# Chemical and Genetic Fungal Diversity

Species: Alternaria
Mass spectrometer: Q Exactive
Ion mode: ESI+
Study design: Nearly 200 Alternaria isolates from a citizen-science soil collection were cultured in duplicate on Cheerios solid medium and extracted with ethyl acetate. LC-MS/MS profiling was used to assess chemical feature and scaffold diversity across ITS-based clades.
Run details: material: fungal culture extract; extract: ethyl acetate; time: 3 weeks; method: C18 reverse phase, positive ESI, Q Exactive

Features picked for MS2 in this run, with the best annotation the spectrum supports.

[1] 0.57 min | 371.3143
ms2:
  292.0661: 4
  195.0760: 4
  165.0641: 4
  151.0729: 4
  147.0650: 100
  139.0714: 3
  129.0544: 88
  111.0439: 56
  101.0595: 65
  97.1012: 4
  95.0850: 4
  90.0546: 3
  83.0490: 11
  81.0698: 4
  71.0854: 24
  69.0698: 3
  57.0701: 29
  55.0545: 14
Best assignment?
Putatively Di(2-ethylhexyl) adipate (C22H42O4, [M+H]+): O(CC(CC)CCCC)C(=O)CCCCC(=O)OCC(CC)CCCC.
Peak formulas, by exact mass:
147.0650 = C6H11O4+
129.0544 = C6H9O3+
111.0439 = C6H7O2+
101.0595 = C5H9O2+
83.0490 = C5H7O+
71.0854 = C5H11+
57.0701 = C4H9+
55.0545 = C4H7+

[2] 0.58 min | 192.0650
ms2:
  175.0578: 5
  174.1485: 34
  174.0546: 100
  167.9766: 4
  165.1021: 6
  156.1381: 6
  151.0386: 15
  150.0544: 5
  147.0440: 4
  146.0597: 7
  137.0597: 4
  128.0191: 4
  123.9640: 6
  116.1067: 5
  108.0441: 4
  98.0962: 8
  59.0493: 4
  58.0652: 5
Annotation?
Composition C10H10NO3+; not identified further. Confidence 1.00.
Peak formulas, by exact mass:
174.0546 = C10H8NO2+ (H2O lost)
151.0386 = C8H7O3+ (C2H3N lost)
150.0544 = C8H8NO2+ (C2H2O lost)
146.0597 = C9H8NO+ (CH2O2 lost)
137.0597 = C8H9O2+ (C2HNO lost)
108.0441 = C6H6NO+ (C4H4O2 lost)

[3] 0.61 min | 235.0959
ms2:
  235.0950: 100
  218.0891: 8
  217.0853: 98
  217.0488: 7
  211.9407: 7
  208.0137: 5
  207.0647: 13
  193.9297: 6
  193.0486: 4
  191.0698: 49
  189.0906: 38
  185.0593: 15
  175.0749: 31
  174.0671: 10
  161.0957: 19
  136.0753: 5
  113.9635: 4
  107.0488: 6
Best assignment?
Ion C13H15O4+, likely [M+H]+ of C13H14O4; structure open. Confidence 0.82.
Peak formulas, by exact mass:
235.0950 = C13H15O4+ (precursor)
217.0853 = C13H13O3+ (H2O lost)
207.0647 = C11H11O4+ (C2H4 lost)
193.0486 = C10H9O4+ (C3H6 lost)
191.0698 = C11H11O3+ (C2H4O lost)
189.0906 = C12H13O2+ (CH2O2 lost)
185.0593 = C12H9O2+ (CH6O2 lost)
175.0749 = C11H11O2+ (C2H4O2 lost)
174.0671 = C11H10O2+•
161.0957 = C11H13O+ (C2H2O3 lost)
107.0488 = C7H7O+ (C6H8O3 lost)

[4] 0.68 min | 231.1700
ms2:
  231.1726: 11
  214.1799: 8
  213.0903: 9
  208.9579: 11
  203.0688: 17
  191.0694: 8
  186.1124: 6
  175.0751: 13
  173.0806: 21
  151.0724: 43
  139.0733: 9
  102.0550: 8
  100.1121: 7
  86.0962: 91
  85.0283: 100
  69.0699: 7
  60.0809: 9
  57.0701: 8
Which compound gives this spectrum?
Composition C11H23N2O3+; not identified further. Confidence 0.92.
Peak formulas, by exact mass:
231.1726 = C11H23N2O3+ (precursor)
186.1124 = C9H16NO3+ (C2H7N lost)
102.0550 = C4H8NO2+ (C7H15NO lost)
100.1121 = C6H14N+ (C5H9NO3 lost)
86.0962 = C5H12N+ (C6H11NO3 lost)
85.0283 = C4H5O2+ (C7H18N2O lost)
69.0699 = C5H9+ (C6H14N2O3 lost)
60.0809 = C3H10N+ (C8H13NO3 lost)
57.0701 = C4H9+ (C7H14N2O3 lost)

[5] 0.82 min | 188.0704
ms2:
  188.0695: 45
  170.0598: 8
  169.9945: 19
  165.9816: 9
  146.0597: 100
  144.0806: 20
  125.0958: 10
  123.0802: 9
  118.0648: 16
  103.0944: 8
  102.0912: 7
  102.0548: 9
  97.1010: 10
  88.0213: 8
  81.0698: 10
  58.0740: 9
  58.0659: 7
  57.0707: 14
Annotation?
Composition C11H10NO2+; not identified further. Confidence 0.99.
Peak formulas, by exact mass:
188.0695 = C11H10NO2+ (precursor)
170.0598 = C11H8NO+ (H2O lost)
146.0597 = C9H8NO+ (C2H2O lost)
144.0806 = C10H10N+ (CO2 lost)
118.0648 = C8H8N+ (C3H2O2 lost)

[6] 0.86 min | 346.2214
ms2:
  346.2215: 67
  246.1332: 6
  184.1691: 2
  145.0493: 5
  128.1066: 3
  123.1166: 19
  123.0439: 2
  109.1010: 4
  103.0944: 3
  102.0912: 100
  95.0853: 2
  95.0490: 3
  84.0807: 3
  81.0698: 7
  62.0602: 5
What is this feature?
Ion C17H32NO6+, likely [M+H]+ of C17H31NO6; structure open. Confidence 0.98.
Possible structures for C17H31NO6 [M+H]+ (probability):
CC1(C)CC(OC(=O)CCC(=O)OCCO)CC(C)(C)N1CCO (in silico): 0.16
CC1(C)CC(OCCOC(=O)CCC(=O)O)CC(C)(C)N1CCO (in silico): 0.05
none of these: 0.79
Peak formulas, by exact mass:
346.2215 = C17H32NO6+ (precursor)
246.1332 = C11H20NO5+ (C6H12O lost)
145.0493 = C6H9O4+
123.1166 = C9H15+
102.0912 = C5H12NO+
81.0698 = C6H9+
62.0602 = C2H8NO+

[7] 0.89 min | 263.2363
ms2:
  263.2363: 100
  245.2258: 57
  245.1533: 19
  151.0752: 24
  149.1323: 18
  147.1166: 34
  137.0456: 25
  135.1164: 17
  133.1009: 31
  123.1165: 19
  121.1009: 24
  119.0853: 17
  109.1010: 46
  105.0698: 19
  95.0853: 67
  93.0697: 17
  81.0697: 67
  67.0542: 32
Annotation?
Composition C18H31O+; not identified further. Likely class: Fatty Acyls. Confidence 1.00.
Peak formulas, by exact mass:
263.2363 = C18H31O+ (precursor)
245.2258 = C18H29+ (H2O lost)
149.1323 = C11H17+ (C7H14O lost)
147.1166 = C11H15+ (C7H16O lost)
135.1164 = C10H15+ (C8H16O lost)
133.1009 = C10H13+ (C8H18O lost)
123.1165 = C9H15+ (C9H16O lost)
119.0853 = C9H11+ (C9H20O lost)
109.1010 = C8H13+ (C10H18O lost)
105.0698 = C8H9+ (C10H22O lost)
95.0853 = C7H11+ (C11H20O lost)
93.0697 = C7H9+ (C11H22O lost)
81.0697 = C6H9+ (C12H22O lost)
67.0542 = C5H7+ (C13H24O lost)

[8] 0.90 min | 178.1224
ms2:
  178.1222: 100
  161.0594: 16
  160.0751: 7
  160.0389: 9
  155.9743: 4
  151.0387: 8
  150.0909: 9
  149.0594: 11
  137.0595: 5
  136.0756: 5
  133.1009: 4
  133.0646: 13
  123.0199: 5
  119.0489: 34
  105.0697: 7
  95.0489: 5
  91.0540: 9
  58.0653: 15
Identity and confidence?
Composition C11H16NO+; not identified further. Confidence 0.96.
Possible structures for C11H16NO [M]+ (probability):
(2-formylphenyl)methyl-trimethylazanium, C[N+](C)(C)Cc1ccccc1C=O: 0.25
trimethyl(phenacyl)azanium, C[N+](C)(C)CC(=O)c1ccccc1: 0.04
(3-formylphenyl)methyl-trimethylazanium, C[N+](C)(C)Cc1cccc(C=O)c1: 0.03
none of these: 0.68
Peak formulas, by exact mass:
178.1222 = C11H16NO+ (precursor)
150.0909 = C9H12NO+ (C2H4 lost)
136.0756 = C8H10NO+ (C3H6 lost)
133.1009 = C10H13+ (CH3NO lost)
133.0646 = C9H9O+ (C2H7N lost)
119.0489 = C8H7O+ (C3H9N lost)
105.0697 = C8H9+ (C3H7NO lost)
95.0489 = C6H7O+ (C5H9N lost)
91.0540 = C7H7+ (C4H9NO lost)
58.0653 = C3H8N+ (C8H8O lost)

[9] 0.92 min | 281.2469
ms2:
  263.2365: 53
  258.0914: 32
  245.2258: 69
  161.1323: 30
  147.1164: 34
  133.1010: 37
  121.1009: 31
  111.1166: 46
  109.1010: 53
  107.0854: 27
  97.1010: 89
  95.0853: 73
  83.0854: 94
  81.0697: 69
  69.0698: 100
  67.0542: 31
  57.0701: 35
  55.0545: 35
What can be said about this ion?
Composition C18H33O2+; not identified further. Likely class: Fatty Acyls. Confidence 1.00.
Peak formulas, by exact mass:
263.2365 = C18H31O+ (H2O lost)
245.2258 = C18H29+ (2 H2O lost)
147.1164 = C11H15+ (C7H18O2 lost)
133.1010 = C10H13+ (C8H20O2 lost)
111.1166 = C8H15+ (C10H18O2 lost)
109.1010 = C8H13+ (C10H20O2 lost)
107.0854 = C8H11+ (C10H22O2 lost)
97.1010 = C7H13+ (C11H20O2 lost)
95.0853 = C7H11+ (C11H22O2 lost)
83.0854 = C6H11+ (C12H22O2 lost)
81.0697 = C6H9+
69.0698 = C5H9+
67.0542 = C5H7+
57.0701 = C4H9+
55.0545 = C4H7+

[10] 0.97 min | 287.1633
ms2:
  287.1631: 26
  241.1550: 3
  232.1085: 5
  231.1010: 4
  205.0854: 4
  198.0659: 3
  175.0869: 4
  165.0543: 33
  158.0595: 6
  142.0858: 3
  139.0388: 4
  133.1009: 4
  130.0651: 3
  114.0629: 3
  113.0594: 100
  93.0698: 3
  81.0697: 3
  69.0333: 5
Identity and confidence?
Composition C18H23O3+; not identified further. Confidence 0.94.
Peak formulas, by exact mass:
287.1631 = C18H23O3+ (precursor)
231.1010 = C14H15O3+ (C4H8 lost)
165.0543 = C9H9O3+ (C9H14 lost)
133.1009 = C10H13+ (C8H10O3 lost)
113.0594 = C6H9O2+ (C12H14O lost)
69.0333 = C4H5O+

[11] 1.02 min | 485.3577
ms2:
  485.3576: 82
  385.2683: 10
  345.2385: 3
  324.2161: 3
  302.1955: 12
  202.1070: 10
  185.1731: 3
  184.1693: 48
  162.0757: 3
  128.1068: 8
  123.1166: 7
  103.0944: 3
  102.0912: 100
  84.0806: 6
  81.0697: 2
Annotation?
Ion C26H49N2O6+, likely [M+H]+ of C26H48N2O6; structure open. Likely class: Piperidines. Confidence 0.98.
Possible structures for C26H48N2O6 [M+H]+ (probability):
CC1(C)CC(OC(=O)CCC(=O)OC2CC(C)(C)N(CCO)C(C)(C)C2)CC(C)(C)N1CCO: 0.49
CCON1C(C)(C)CC(OC(=O)CCC(=O)OC2CC(C)(C)N(OCC)C(C)(C)C2)CC1(C)C: 0.05
none of these: 0.46
Peak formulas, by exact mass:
485.3576 = C26H49N2O6+ (precursor)
385.2683 = C20H37N2O5+ (C6H12O lost)
302.1955 = C15H28NO5+ (C11H21NO lost)
202.1070 = C9H16NO4+
184.1693 = C11H22NO+
128.1068 = C7H14NO+
123.1166 = C9H15+
102.0912 = C5H12NO+
84.0806 = C5H10N+

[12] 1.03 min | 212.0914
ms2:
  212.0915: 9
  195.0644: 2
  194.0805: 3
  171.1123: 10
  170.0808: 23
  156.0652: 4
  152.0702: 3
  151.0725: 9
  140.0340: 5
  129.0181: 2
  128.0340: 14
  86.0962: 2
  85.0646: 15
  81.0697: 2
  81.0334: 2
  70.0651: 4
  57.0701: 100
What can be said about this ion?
Composition C10H14NO4+; not identified further. Confidence 1.00.
Peak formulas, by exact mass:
212.0915 = C10H14NO4+ (precursor)
170.0808 = C8H12NO3+ (C2H2O lost)
156.0652 = C7H10NO3+ (C3H4O lost)
140.0340 = C6H6NO3+ (C4H8O lost)
128.0340 = C5H6NO3+ (C5H8O lost)
85.0646 = C5H9O+ (C5H5NO3 lost)
70.0651 = C4H8N+ (C6H6O4 lost)
57.0701 = C4H9+ (C6H5NO4 lost)

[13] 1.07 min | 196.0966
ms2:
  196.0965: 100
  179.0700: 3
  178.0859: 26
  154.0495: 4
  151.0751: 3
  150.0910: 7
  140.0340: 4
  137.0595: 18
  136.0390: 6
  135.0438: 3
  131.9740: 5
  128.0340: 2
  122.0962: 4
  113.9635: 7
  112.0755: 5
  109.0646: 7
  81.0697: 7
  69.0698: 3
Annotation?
Composition C10H14NO3+; not identified further. Confidence 0.99.
Peak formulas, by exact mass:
196.0965 = C10H14NO3+ (precursor)
179.0700 = C10H11O3+ (NH3 lost)
178.0859 = C10H12NO2+ (H2O lost)
154.0495 = C7H8NO3+ (C3H6 lost)
151.0751 = C9H11O2+ (CH3NO lost)
150.0910 = C9H12NO+ (CH2O2 lost)
140.0340 = C6H6NO3+ (C4H8 lost)
137.0595 = C8H9O2+ (C2H5NO lost)
136.0390 = C7H6NO2+ (C3H8O lost)
135.0438 = C8H7O2+ (C2H7NO lost)
128.0340 = C5H6NO3+ (C5H8 lost)
122.0962 = C8H12N+ (C2H2O3 lost)
112.0755 = C6H10NO+ (C4H4O2 lost)
109.0646 = C7H9O+ (C3H5NO2 lost)
81.0697 = C6H9+ (C4H5NO3 lost)
69.0698 = C5H9+ (C5H5NO3 lost)

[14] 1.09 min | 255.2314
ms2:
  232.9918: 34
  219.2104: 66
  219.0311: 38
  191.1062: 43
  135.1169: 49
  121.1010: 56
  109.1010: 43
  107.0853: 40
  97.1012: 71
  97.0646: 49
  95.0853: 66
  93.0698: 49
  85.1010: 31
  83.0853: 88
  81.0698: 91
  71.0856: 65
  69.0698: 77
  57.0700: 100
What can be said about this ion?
Precursor ion composition C16H31O2+; no structure assigned.
Peak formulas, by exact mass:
219.2104 = C16H27+ (2 H2O lost)
135.1169 = C10H15+ (C6H16O2 lost)
109.1010 = C8H13+ (C8H18O2 lost)
107.0853 = C8H11+ (C8H20O2 lost)
97.1012 = C7H13+ (C9H18O2 lost)
97.0646 = C6H9O+ (C10H22O lost)
95.0853 = C7H11+ (C9H20O2 lost)
93.0698 = C7H9+ (C9H22O2 lost)
85.1010 = C6H13+ (C10H18O2 lost)
83.0853 = C6H11+ (C10H20O2 lost)
81.0698 = C6H9+ (C10H22O2 lost)
71.0856 = C5H11+ (C11H20O2 lost)
69.0698 = C5H9+ (C11H22O2 lost)
57.0700 = C4H9+ (C12H22O2 lost)

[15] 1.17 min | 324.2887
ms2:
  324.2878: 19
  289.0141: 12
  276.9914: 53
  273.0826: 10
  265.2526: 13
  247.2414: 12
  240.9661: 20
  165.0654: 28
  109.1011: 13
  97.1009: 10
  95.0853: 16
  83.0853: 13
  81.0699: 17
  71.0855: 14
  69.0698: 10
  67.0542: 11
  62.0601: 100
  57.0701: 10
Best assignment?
Level 3: NAE 18:2 | C20H37NO2 | [M+H]+. Double-bond position and branching are not determined.
Peak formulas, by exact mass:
324.2878 = C20H38NO2+ (precursor)
265.2526 = C18H33O+ (C2H5NO lost)
247.2414 = C18H31+ (C2H7NO2 lost)
109.1011 = C8H13+
97.1009 = C7H13+
95.0853 = C7H11+
83.0853 = C6H11+
81.0699 = C6H9+
71.0855 = C5H11+
69.0698 = C5H9+
67.0542 = C5H7+
62.0601 = C2H8NO+
57.0701 = C4H9+

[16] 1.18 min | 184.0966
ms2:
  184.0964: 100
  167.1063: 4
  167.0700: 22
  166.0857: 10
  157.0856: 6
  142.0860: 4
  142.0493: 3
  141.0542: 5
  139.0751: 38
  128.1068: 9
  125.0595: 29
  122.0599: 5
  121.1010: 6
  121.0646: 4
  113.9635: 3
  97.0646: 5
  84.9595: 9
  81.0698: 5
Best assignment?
Ion C9H14NO3+, likely [M+H]+ of C9H13NO3; structure open. Confidence 0.91.
Possible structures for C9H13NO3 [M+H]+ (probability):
3-Aipta, CC(=O)C1=C(O)C(C(C)C)NC1=O: 0.19
none of these: 0.81
Peak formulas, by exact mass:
184.0964 = C9H14NO3+ (precursor)
167.0700 = C9H11O3+ (NH3 lost)
166.0857 = C9H12NO2+ (H2O lost)
157.0856 = C8H13O3+ (HCN lost)
142.0860 = C7H12NO2+ (C2H2O lost)
142.0493 = C6H8NO3+ (C3H6 lost)
141.0542 = C7H9O3+ (C2H5N lost)
139.0751 = C8H11O2+ (CH3NO lost)
128.1068 = C7H14NO+ (C2O2 lost)
125.0595 = C7H9O2+ (C2H5NO lost)
122.0599 = C7H8NO+ (C2H6O2 lost)
121.0646 = C8H9O+ (CH5NO2 lost)
97.0646 = C6H9O+ (C3H5NO2 lost)
81.0698 = C6H9+ (C3H5NO3 lost)

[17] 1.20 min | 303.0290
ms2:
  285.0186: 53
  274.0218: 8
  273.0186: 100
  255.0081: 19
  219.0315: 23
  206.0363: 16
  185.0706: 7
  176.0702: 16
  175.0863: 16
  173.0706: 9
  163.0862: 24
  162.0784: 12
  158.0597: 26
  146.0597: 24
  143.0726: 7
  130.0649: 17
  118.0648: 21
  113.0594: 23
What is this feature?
Ion C12H13Cl2N2O3+, likely [M+H]+ of C12H12Cl2N2O3; structure open. Confidence 0.92.
Peak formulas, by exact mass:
285.0186 = C12H11Cl2N2O2+ (H2O lost)
273.0186 = C11H11Cl2N2O2+ (CH2O lost)
255.0081 = C11H9Cl2N2O+ (CH4O2 lost)
219.0315 = C11H8ClN2O+ (CH5ClO2 lost)
206.0363 = C11H9ClNO+ (CH4ClNO2 lost)
185.0706 = C11H9N2O+ (CH4Cl2O2 lost)
176.0702 = C10H10NO2+ (C2H3Cl2NO lost)
175.0863 = C10H11N2O+ (C2H2Cl2O2 lost)
173.0706 = C10H9N2O+ (C2H4Cl2O2 lost)
163.0862 = C9H11N2O+ (C3H2Cl2O2 lost)
162.0784 = C9H10N2O+•
158.0597 = C10H8NO+ (C2H5Cl2NO2 lost)
146.0597 = C9H8NO+ (C3H5Cl2NO2 lost)
130.0649 = C9H8N+ (C3H5Cl2NO3 lost)
118.0648 = C8H8N+ (C4H5Cl2NO3 lost)
113.0594 = C6H9O2+ (C6H4Cl2N2O lost)

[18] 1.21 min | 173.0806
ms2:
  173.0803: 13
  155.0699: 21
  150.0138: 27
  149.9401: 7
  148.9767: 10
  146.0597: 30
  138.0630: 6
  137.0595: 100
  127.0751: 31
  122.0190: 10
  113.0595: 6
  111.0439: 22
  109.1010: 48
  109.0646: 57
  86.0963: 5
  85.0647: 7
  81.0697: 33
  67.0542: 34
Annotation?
Composition C8H13O4+; not identified further. Confidence 1.00.
Peak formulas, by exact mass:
173.0803 = C8H13O4+ (precursor)
155.0699 = C8H11O3+ (H2O lost)
137.0595 = C8H9O2+ (2 H2O lost)
127.0751 = C7H11O2+ (CH2O2 lost)
113.0595 = C6H9O2+ (C2H4O2 lost)
111.0439 = C6H7O2+ (C2H6O2 lost)
109.0646 = C7H9O+ (CH2O2 + H2O lost)
85.0647 = C5H9O+ (C3H4O3 lost)
81.0697 = C6H9+ (C2H4O4 lost)
67.0542 = C5H7+ (C3H6O4 lost)

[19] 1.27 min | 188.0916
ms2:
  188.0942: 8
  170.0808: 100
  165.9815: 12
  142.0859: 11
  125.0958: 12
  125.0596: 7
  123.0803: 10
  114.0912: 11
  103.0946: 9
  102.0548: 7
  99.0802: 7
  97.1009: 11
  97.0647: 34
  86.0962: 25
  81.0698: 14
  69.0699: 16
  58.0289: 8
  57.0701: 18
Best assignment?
Composition C8H14NO4+; not identified further. Confidence 0.93.
Peak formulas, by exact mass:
170.0808 = C8H12NO3+ (H2O lost)
142.0859 = C7H12NO2+ (CH2O2 lost)
125.0596 = C7H9O2+ (CH5NO2 lost)
114.0912 = C6H12NO+ (C2H2O3 lost)
102.0548 = C4H8NO2+ (C4H6O2 lost)
99.0802 = C6H11O+ (C2H3NO3 lost)
97.1009 = C7H13+ (CHNO4 lost)
97.0647 = C6H9O+ (C2H5NO3 lost)
86.0962 = C5H12N+ (C3H2O4 lost)
81.0698 = C6H9+ (C2H5NO4 lost)
69.0699 = C5H9+ (C3H5NO4 lost)
58.0289 = C2H4NO+ (C6H10O3 lost)
57.0701 = C4H9+ (C4H5NO4 lost)

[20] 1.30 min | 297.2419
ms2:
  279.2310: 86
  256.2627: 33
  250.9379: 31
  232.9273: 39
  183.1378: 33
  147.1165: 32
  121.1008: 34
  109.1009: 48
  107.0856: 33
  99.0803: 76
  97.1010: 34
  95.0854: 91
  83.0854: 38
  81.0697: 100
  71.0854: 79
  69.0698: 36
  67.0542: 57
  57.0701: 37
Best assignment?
Composition C18H33O3+; not identified further. Confidence 1.00.
Peak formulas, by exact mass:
279.2310 = C18H31O2+ (H2O lost)
183.1378 = C11H19O2+ (C7H14O lost)
147.1165 = C11H15+ (C7H18O3 lost)
109.1009 = C8H13+ (C10H20O3 lost)
107.0856 = C8H11+ (C10H22O3 lost)
99.0803 = C6H11O+ (C12H22O2 lost)
97.1010 = C7H13+
95.0854 = C7H11+
83.0854 = C6H11+
81.0697 = C6H9+
71.0854 = C5H11+
69.0698 = C5H9+
67.0542 = C5H7+
57.0701 = C4H9+

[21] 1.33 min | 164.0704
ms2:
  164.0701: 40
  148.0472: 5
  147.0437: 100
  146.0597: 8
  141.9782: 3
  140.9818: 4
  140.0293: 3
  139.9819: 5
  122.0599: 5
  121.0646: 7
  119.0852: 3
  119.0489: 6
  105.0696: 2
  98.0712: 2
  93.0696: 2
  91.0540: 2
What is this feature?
Composition C9H10NO2+; not identified further. Confidence 0.99.
Peak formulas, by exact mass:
164.0701 = C9H10NO2+ (precursor)
147.0437 = C9H7O2+ (NH3 lost)
146.0597 = C9H8NO+ (H2O lost)
122.0599 = C7H8NO+ (C2H2O lost)
121.0646 = C8H9O+ (HNCO lost)
119.0489 = C8H7O+ (CH3NO lost)

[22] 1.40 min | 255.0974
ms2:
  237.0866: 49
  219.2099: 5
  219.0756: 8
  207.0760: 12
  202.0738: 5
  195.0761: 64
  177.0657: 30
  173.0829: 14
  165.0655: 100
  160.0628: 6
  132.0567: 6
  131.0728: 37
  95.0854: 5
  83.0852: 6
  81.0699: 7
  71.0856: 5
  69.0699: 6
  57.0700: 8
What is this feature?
Composition C11H15N2O5+; not identified further. Likely class: Benzene and substituted derivatives. Confidence 1.00.
Peak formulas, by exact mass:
237.0866 = C11H13N2O4+ (H2O lost)
219.0756 = C11H11N2O3+ (2 H2O lost)
207.0760 = C10H11N2O3+ (CH4O2 lost)
195.0761 = C9H11N2O3+ (C2H4O2 lost)
177.0657 = C9H9N2O2+ (C2H6O3 lost)
165.0655 = C8H9N2O2+ (C3H6O3 lost)
131.0728 = C9H9N+•
95.0854 = C7H11+ (C4H4N2O5 lost)
83.0852 = C6H11+ (C5H4N2O5 lost)
81.0699 = C6H9+ (C5H6N2O5 lost)
71.0856 = C5H11+ (C6H4N2O5 lost)
69.0699 = C5H9+ (C6H6N2O5 lost)
57.0700 = C4H9+ (C7H6N2O5 lost)

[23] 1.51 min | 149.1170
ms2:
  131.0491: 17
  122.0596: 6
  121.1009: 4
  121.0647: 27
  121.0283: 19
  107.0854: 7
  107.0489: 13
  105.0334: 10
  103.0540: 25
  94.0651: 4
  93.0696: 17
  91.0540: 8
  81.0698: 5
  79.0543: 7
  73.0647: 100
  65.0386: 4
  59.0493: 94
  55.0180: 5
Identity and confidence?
Ion C7H17O3+, likely [M+H]+ of C7H16O3; structure open. Likely class: Organooxygen compounds. Confidence 0.93.
Peak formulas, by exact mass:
81.0698 = C6H9+ (CH8O3 lost)
79.0543 = C6H7+ (CH10O3 lost)
73.0647 = C4H9O+ (C3H8O2 lost)
59.0493 = C3H7O+ (C4H10O2 lost)
55.0180 = C3H3O+ (C4H14O2 lost)

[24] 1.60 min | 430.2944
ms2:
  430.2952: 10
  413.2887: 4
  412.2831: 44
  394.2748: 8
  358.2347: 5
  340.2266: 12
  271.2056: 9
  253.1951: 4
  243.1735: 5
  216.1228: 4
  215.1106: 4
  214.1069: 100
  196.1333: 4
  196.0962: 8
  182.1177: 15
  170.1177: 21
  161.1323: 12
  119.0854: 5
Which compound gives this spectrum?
C26H39NO4, [M+H]+: C1(C(=O)c2c(O)c(C(C)CC)n(C)c2O)C2C(C)CC(C)CC2C=CC1C1(C)OC1C or an isomer (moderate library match).
Peak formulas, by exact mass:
430.2952 = C26H40NO4+ (precursor)
412.2831 = C26H38NO3+ (H2O lost)
340.2266 = C22H30NO2+ (C4H10O2 lost)
243.1735 = C17H23O+ (C9H17NO3 lost)
214.1069 = C10H16NO4+
196.1333 = C11H18NO2+
196.0962 = C10H14NO3+
182.1177 = C10H16NO2+
170.1177 = C9H16NO2+
161.1323 = C12H17+
119.0854 = C9H11+

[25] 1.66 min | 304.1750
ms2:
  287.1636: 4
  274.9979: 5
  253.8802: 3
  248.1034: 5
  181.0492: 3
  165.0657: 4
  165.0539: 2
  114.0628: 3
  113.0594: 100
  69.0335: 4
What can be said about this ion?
Ion C14H26NO6+, likely [M+NH4]+ of C14H22O6; structure open. Confidence 0.90.
Possible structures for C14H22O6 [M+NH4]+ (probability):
C=C(C)C(=O)OCCOCCOCCOC(=O)C(=C)C: 0.61
none of these: 0.39
Peak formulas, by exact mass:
113.0594 = C6H9O2+ (C8H17NO4 lost)
69.0335 = C4H5O+

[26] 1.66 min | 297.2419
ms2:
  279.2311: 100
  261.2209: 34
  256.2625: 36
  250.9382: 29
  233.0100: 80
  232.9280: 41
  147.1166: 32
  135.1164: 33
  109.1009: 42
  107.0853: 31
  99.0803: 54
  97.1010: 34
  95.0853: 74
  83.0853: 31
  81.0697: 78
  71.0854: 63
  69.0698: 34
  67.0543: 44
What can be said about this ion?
Composition C18H33O3+; not identified further. Confidence 0.99.
Peak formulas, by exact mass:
279.2311 = C18H31O2+ (H2O lost)
261.2209 = C18H29O+ (2 H2O lost)
147.1166 = C11H15+ (C7H18O3 lost)
135.1164 = C10H15+ (C8H18O3 lost)
109.1009 = C8H13+ (C10H20O3 lost)
107.0853 = C8H11+ (C10H22O3 lost)
99.0803 = C6H11O+ (C12H22O2 lost)
97.1010 = C7H13+
95.0853 = C7H11+
83.0853 = C6H11+
81.0697 = C6H9+
71.0854 = C5H11+
69.0698 = C5H9+
67.0543 = C5H7+

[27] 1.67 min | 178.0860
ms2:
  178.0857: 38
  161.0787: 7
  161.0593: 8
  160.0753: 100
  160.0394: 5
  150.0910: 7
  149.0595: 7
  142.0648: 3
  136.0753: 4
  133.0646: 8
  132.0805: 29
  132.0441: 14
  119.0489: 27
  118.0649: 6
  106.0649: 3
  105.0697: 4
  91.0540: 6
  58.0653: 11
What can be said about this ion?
Composition C10H12NO2+; not identified further. Confidence 1.00.
Possible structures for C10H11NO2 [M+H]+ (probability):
5-Hydroxytryptophol, OCCc1c[nH]c2ccc(O)cc12: 0.11
2-(1H-indol-3-yl)ethane-1,1-diol, OC(O)Cc1c[nH]c2ccccc12: 0.04
none of these: 0.85
Peak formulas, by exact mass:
178.0857 = C10H12NO2+ (precursor)
161.0593 = C10H9O2+ (NH3 lost)
160.0753 = C10H10NO+ (H2O lost)
150.0910 = C9H12NO+ (CO lost)
149.0595 = C9H9O2+ (CH3N lost)
133.0646 = C9H9O+ (CH3NO lost)
132.0805 = C9H10N+ (CH2O2 lost)
132.0441 = C8H6NO+ (C2H6O lost)
119.0489 = C8H7O+ (C2H5NO lost)
118.0649 = C8H8N+ (C2H4O2 lost)
105.0697 = C8H9+ (C2H3NO2 lost)
91.0540 = C7H7+ (C3H5NO2 lost)
58.0653 = C3H8N+ (C7H4O2 lost)

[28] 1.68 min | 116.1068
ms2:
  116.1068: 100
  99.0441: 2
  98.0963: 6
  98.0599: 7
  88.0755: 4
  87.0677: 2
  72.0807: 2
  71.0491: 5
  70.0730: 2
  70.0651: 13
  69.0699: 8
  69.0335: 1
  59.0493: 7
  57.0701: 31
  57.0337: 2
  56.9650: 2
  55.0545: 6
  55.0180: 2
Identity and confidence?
Composition C6H14NO+; not identified further. Confidence 1.00.
Peak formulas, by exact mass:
116.1068 = C6H14NO+ (precursor)
98.0963 = C6H12N+ (H2O lost)
88.0755 = C4H10NO+ (C2H4 lost)
72.0807 = C4H10N+ (C2H4O lost)
71.0491 = C4H7O+ (C2H7N lost)
70.0651 = C4H8N+ (C2H6O lost)
69.0699 = C5H9+ (CH5NO lost)
59.0493 = C3H7O+ (C3H7N lost)
57.0701 = C4H9+ (C2H5NO lost)
57.0337 = C3H5O+ (C3H9N lost)
55.0545 = C4H7+ (C2H7NO lost)
55.0180 = C3H3O+ (C3H11N lost)

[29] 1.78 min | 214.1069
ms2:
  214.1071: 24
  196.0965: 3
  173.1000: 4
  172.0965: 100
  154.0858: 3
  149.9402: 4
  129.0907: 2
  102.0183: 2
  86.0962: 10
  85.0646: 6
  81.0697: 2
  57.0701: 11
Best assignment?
Ion C10H16NO4+, likely [M+H]+ of C10H15NO4; structure open. Confidence 0.71.
Peak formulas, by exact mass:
214.1071 = C10H16NO4+ (precursor)
172.0965 = C8H14NO3+ (C2H2O lost)
86.0962 = C5H12N+ (C5H4O4 lost)
85.0646 = C5H9O+ (C5H7NO3 lost)
57.0701 = C4H9+ (C6H7NO4 lost)
